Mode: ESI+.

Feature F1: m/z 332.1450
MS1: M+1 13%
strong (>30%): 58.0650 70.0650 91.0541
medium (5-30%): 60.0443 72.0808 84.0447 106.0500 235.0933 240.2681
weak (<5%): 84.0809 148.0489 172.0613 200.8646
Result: Fragment formulas: 106.0500 C3H8NO3+, 91.0541 C7H7+, 70.0650 C4H8N+, 58.0650 C3H8N+. Ion formula probably C13H22N3O7+. Confidence 0.61. tR 12.4 min. Collision energy 50.
Structure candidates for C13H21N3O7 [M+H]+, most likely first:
- 0.26 Pro-Glu-Ser, O=C(O)CCC(NC(=O)C1CCCN1)C(=O)NC(CO)C(=O)O
- 0.74 other

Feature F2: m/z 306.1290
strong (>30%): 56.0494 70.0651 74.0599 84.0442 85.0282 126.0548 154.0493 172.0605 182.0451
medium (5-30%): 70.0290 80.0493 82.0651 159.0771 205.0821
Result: Assigned ions: 84.0442 C4H6NO+, 74.0599 C3H8NO+. C11H20N3O7+; most likely C11H19N3O7 as [M+H]+. No structure assigned. Confidence 0.96. tR 12.4 min. Collision energy 50.

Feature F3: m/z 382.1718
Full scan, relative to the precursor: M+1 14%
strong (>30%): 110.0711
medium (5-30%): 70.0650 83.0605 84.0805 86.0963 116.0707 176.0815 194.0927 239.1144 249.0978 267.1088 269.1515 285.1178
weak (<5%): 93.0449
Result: Main product ions: 110.0711 C5H8N3+, 86.0963 C5H12N+, 84.0805 C5H10N+, 70.0650 C4H8N+. The ion is C16H24N5O6+. Confidence 1.00. tR 12.4 min. Collision energy 50.

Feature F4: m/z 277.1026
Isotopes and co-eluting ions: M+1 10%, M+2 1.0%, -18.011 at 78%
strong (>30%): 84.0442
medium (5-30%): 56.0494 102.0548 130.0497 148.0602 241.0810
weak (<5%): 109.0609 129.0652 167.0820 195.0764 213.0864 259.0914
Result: Assigned ions: 130.0497 C5H8NO3+, 84.0442 C4H6NO+. C10H17N2O7+; most likely C10H16N2O7 as [M+H]+. No structure assigned. Confidence 0.93. tR 12.5 min. Collision energy 50.
Structure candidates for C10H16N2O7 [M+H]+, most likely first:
- 0.19 Glu-glu, NC(CCC(=O)O)C(=O)NC(CCC(=O)O)C(=O)O
- 0.04 .gamma.-Glutamyl-L-glutamic Acid, NC(CCC(=O)NC(CCC(=O)O)C(=O)O)C(=O)O
- 0.77 other

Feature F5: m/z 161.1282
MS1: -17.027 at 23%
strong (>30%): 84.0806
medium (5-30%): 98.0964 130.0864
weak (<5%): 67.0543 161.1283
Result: Peaks explained: 130.0864 C6H12NO2+, 98.0964 C6H12N+, 84.0806 C5H10N+. The ion is C7H17N2O2+. Likely class: Carboxylic acids and derivatives. Confidence 1.00. tR 12.5 min. Collision energy 50.

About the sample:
Source: Escherichia coli
Acquired on: Thermo Orbitrap Exploris 240
Material: culture supernatant
Time: 2 h
Dose: 4x MIC
Strain: clinical isolate
Project: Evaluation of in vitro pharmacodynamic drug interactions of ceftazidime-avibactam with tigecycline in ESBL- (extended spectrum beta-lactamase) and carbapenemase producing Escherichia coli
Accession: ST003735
